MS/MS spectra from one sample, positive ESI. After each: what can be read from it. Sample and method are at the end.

{"id": 1, "precursor": 193.1225, "charge": "1+", "peak_mz": [58.0656, 91.0542, 105.0701, 107.0491, 131.0854, 133.0650, 133.1011, 135.0439, 135.0806, 147.1163, 175.1114, 193.1223], "ab": [104, 84, 134, 31, 41, 34, 999, 390, 32, 139, 127, 232], "assignment": ["", "C7H7+", "C8H9+ (C4H8O2 lost)", "", "C10H11+ (C2H6O2 lost)", "", "C10H13+ (C2H4O2 lost)", "C8H7O2+ (C4H10 lost)", "", "C11H15+ (CH2O2 lost)", "C12H15O+ (H2O lost)", "precursor"]}
The ion is C12H17O2+. Confidence 1.00. Eluted at 2.6 min.
Candidates for C12H16O2 [M+H]+, with the chance of each: CC(=O)OC1CC2CC1C1CC=CC21 0.22; C=C(C)C1C=CC2(C)OC(=O)CC2C1 0.06; other 0.72

{"id": 2, "precursor": 208.0604, "charge": "1+", "peak_mz": [58.9729, 104.9118, 117.9178, 149.0594, 162.0548, 208.0600], "ab": [35, 43, 38, 267, 999, 167], "assignment": ["", "", "", "C9H9O2+ (CHNO2 lost)", "C9H8NO2+ (CH2O2 lost)", "precursor"]}
The ion is C10H10NO4+. Confidence 0.96. Eluted at 2.0 min.

{"id": 3, "precursor": 248.1647, "charge": "1+", "peak_mz": [55.0548, 55.9400, 75.8816, 101.0596, 119.0263, 147.0717, 148.1121, 248.1649], "ab": [58, 31, 38, 58, 37, 38, 458, 999], "assignment": ["C4H7+", "", "", "C5H9O2+", "", "", "C10H14N+", "precursor"]}
The ion is C15H22NO2+. Confidence 0.98. Eluted at 2.4 min.

{"id": 4, "precursor": 180.1019, "charge": "1+", "peak_mz": [55.0547, 59.0495, 80.0495, 83.0492, 94.0650, 101.0596, 120.0804, 150.0913, 180.1017], "ab": [324, 60, 999, 183, 87, 470, 58, 119, 781], "assignment": ["C4H7+", "C3H7O+", "C5H6N+", "C5H7O+ (C5H7NO lost)", "C6H8N+ (C4H6O2 lost)", "C5H9O2+ (C5H5N lost)", "C8H10N+ (C2H4O2 lost)", "C9H12NO+ (CH2O lost)", "precursor"]}
The ion is C10H14NO2+. Confidence 1.00. Eluted at 2.3 min.
Candidates for C10H14NO2 [M]+, with the chance of each: carboxybutylpyridinium, O=C(O)CCCC[n+]1ccccc1 0.29; other 0.71

{"id": 5, "precursor": 234.1492, "charge": "1+", "peak_mz": [55.0748, 59.0494, 69.9322, 73.0524, 106.9290, 137.0828, 148.0750, 150.0910, 164.1055, 176.1078, 192.1386, 216.1385, 234.1488], "ab": [35, 39, 40, 46, 48, 49, 96, 49, 56, 59, 103, 192, 999], "assignment": ["", "C3H7O+", "", "", "", "C8H11NO+•", "C9H10NO+ (C5H10O lost)", "C9H12NO+ (C5H8O lost)", "", "C11H14NO+ (C3H6O lost)", "C12H18NO+ (C2H2O lost)", "C14H18NO+ (H2O lost)", "precursor"]}
The ion is C14H20NO2+. Confidence 0.99. Eluted at 2.6 min.

{"id": 6, "precursor": 256.1332, "charge": "1+", "peak_mz": [55.0547, 83.0496, 84.9598, 101.0597, 140.0685, 156.0806, 232.9277, 256.1335], "ab": [93, 63, 46, 289, 187, 702, 83, 999], "assignment": ["C4H7+", "C5H7O+", "", "C5H9O2+", "", "C11H10N+", "", "precursor"]}
Ion C16H18NO2+, likely [M]+ of C16H18NO2; structure open. Confidence 0.95. Eluted at 2.4 min.
Candidates for C16H18NO2 [M]+, with the chance of each: O=C(O)CCCC[n+]1ccc(-c2ccccc2)cc1 (in silico) 0.18; O=C(O)CCCC[n+]1cccc(-c2ccccc2)c1 (in silico) 0.03; other 0.79

{"id": 7, "precursor": 121.1013, "charge": "1+", "peak_mz": [56.0498, 56.9945, 60.9867, 62.9294, 78.9973, 79.0544, 80.9450, 84.9597, 91.0540, 93.0698, 94.0650, 97.0075, 99.0033, 103.0540, 104.0083, 105.0699, 116.9661, 119.0855, 121.1011], "ab": [22, 18, 29, 40, 81, 171, 22, 136, 92, 248, 36, 335, 37, 133, 32, 589, 119, 139, 999], "assignment": ["", "", "", "", "", "C6H7+ (C3H6 lost)", "", "", "C7H7+ (C2H6 lost)", "C7H9+ (C2H4 lost)", "", "", "", "", "", "C8H9+ (CH4 lost)", "", "", "precursor"]}
The ion is C9H13+. Confidence 1.00. Eluted at 2.6 min.

{"id": 8, "precursor": 243.1339, "charge": "1+", "peak_mz": [62.9780, 67.0555, 80.0494, 83.0604, 84.0444, 86.0966, 94.0650, 101.0592, 130.0507, 132.1021, 197.1288, 243.1336], "ab": [33, 30, 57, 81, 61, 188, 71, 55, 36, 66, 131, 999], "assignment": ["", "", "C5H6N+", "C4H7N2+", "C4H6NO+", "C5H12N+", "C6H8N+", "C5H9O2+", "C5H8NO3+", "C6H14NO2+", "C10H17N2O2+ (CH2O2 lost)", "precursor"]}
The ion is C11H19N2O4+. Confidence 1.00. Eluted at 0.6 min.

{"id": 9, "precursor": 288.2278, "charge": "1+", "peak_mz": [86.0965, 87.0441, 90.9763, 98.0963, 116.1069, 128.1068, 133.1333, 143.0618, 158.0922, 177.8547, 179.9734, 258.9974, 264.2162, 269.1841, 280.9447, 288.2285], "ab": [172, 89, 96, 180, 999, 179, 521, 77, 326, 74, 75, 83, 85, 69, 68, 587], "assignment": ["C5H12N+", "C4H7O2+", "", "C6H12N+", "C6H14NO+", "C7H14NO+", "C6H17N2O+", "", "C6H12N3O2+", "", "", "", "", "", "", "precursor"]}
Ion C14H30N3O3+, likely [M+H]+ of C14H29N3O3; structure open. Likely class: Carboxylic acids and derivatives. Confidence 0.92. Eluted at 0.7 min.

{"id": 10, "precursor": 240.1229, "charge": "1+", "peak_mz": [52.9322, 55.0547, 83.0493, 101.0594, 140.0703, 171.8033, 240.1228], "ab": [26, 135, 43, 256, 686, 36, 999], "assignment": ["", "C4H7+", "C5H7O+", "C5H9O2+", "C7H10NO2+", "", "precursor"]}
The ion is C12H18NO4+. Confidence 0.99. Eluted at 1.2 min.
Candidates for C12H17NO4 [M+H]+, with the chance of each: CCc1c(O)c(=O)ccn1CCCCC(=O)O (in silico) 0.17; other 0.83

{"id": 11, "precursor": 308.1965, "charge": "1+", "peak_mz": [71.0982, 71.9348, 84.0808, 88.0755, 117.9554, 130.0664, 152.1921, 171.1495, 176.0704, 263.1387, 308.1960], "ab": [32, 33, 999, 35, 32, 38, 34, 134, 499, 220, 216], "assignment": ["", "", "C5H10N+", "", "", "", "", "C9H19N2O+", "C10H10NO2+", "C14H19N2O3+ (C2H7N lost)", "precursor"]}
The ion is C16H26N3O3+. Confidence 0.98. Eluted at 2.1 min.

{"id": 12, "precursor": 226.1074, "charge": "1+", "peak_mz": [55.0547, 59.0496, 82.0651, 83.0492, 101.0596, 126.0548, 208.0968, 226.1072], "ab": [134, 17, 24, 59, 239, 510, 26, 999], "assignment": ["C4H7+", "", "C5H8N+", "C5H7O+", "C5H9O2+", "C6H8NO2+", "C11H14NO3+ (H2O lost)", "precursor"]}
Tentative composition C11H16NO4+. Confidence 0.63. Eluted at 0.8 min.
Candidates for C11H15NO4 [M+H]+, with the chance of each: 5-(3-hydroxy-2-methyl-4-oxo-1-pyridinyl)pentanoic acid, Cc1c(O)c(=O)ccn1CCCCC(=O)O 0.35; other 0.65

{"id": 13, "precursor": 105.0699, "charge": "1+", "peak_mz": [53.0390, 79.0543, 80.0577, 95.0490, 103.0541, 105.0697], "ab": [28, 256, 9, 39, 192, 999], "assignment": ["C4H5+ (C4H4 lost)", "C6H7+ (C2H2 lost)", "", "", "", "precursor"]}
The ion is C8H9+. Confidence 1.00. Eluted at 0.6 min.

{"id": 14, "precursor": 198.1124, "charge": "1+", "peak_mz": [70.0654, 74.0967, 82.0657, 100.0760, 104.0823, 138.0912, 152.1073, 174.9858, 180.1019, 198.1118], "ab": [38, 46, 43, 39, 20, 549, 155, 80, 31, 999], "assignment": ["C4H8N+", "C4H12N+", "C5H8N+", "C5H10NO+ (C5H6O2 lost)", "", "C8H12NO+ (C2H4O2 lost)", "C9H14NO+ (CH2O2 lost)", "", "C10H14NO2+ (H2O lost)", "precursor"]}
The ion is C10H16NO3+. Confidence 1.00. Eluted at 0.6 min.

{"id": 15, "precursor": 286.1434, "charge": "1+", "peak_mz": [55.0548, 61.9557, 64.0689, 72.0251, 72.9554, 101.0602, 147.1015, 183.0109, 186.0913, 197.8948, 249.0340, 286.1433], "ab": [63, 54, 42, 53, 57, 113, 57, 53, 754, 59, 61, 999], "assignment": ["C4H7+", "", "", "", "", "C5H9O2+", "C7H15O3+", "", "C12H12NO+", "", "", "precursor"]}
The ion is C17H20NO3+. Confidence 1.00. Eluted at 2.2 min.

{"id": 16, "precursor": 232.1542, "charge": "1+", "peak_mz": [60.0814, 85.0284, 86.0964, 173.0805, 232.1542], "ab": [111, 999, 159, 176, 329], "assignment": ["C3H10N+", "C4H5O2+", "C5H12N+", "C8H13O4+ (C3H9N lost)", "precursor"]}
CAR 4:0, C11H21NO4, [M+H]+; acylcarnitine by its class-specific fragments. Branching and the place of the chain on the backbone are not determined. Eluted at 0.7 min.

{"id": 17, "precursor": 295.1648, "charge": "1+", "peak_mz": [55.0546, 101.0594, 133.0765, 136.0758, 184.7782, 191.9675, 195.1126, 233.1688, 249.2819, 295.1647], "ab": [79, 57, 39, 45, 31, 36, 382, 38, 36, 999], "assignment": ["C4H7+", "C5H9O2+", "C8H9N2+", "C8H10NO+", "", "", "C10H15N2O2+", "", "", "precursor"]}
The ion is C15H23N2O4+. Confidence 1.00. Eluted at 2.0 min.

{"id": 18, "precursor": 236.1281, "charge": "1+", "peak_mz": [84.8710, 94.8903, 97.9844, 101.0599, 105.0698, 119.9478, 134.0963, 137.1072, 146.0957, 148.0197, 151.8354, 176.1066, 197.0531, 218.0928, 236.1280], "ab": [41, 34, 37, 47, 999, 37, 81, 95, 43, 49, 42, 42, 42, 63, 777], "assignment": ["", "", "", "C5H9O2+", "C8H9+", "", "C9H12N+", "", "C10H12N+ (C3H6O3 lost)", "", "", "C11H14NO+ (C2H4O2 lost)", "", "", "precursor"]}
The ion is C13H18NO3+. Confidence 0.99. Eluted at 0.8 min.

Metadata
Species: Rattus
Mass spectrometer: Q Exactive
Preparation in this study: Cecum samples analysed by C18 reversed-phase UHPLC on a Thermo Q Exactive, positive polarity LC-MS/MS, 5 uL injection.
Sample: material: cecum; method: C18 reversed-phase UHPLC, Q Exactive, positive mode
Title: SEED - Rat Cecum
Keywords: SEED, CMI, rat, cecum
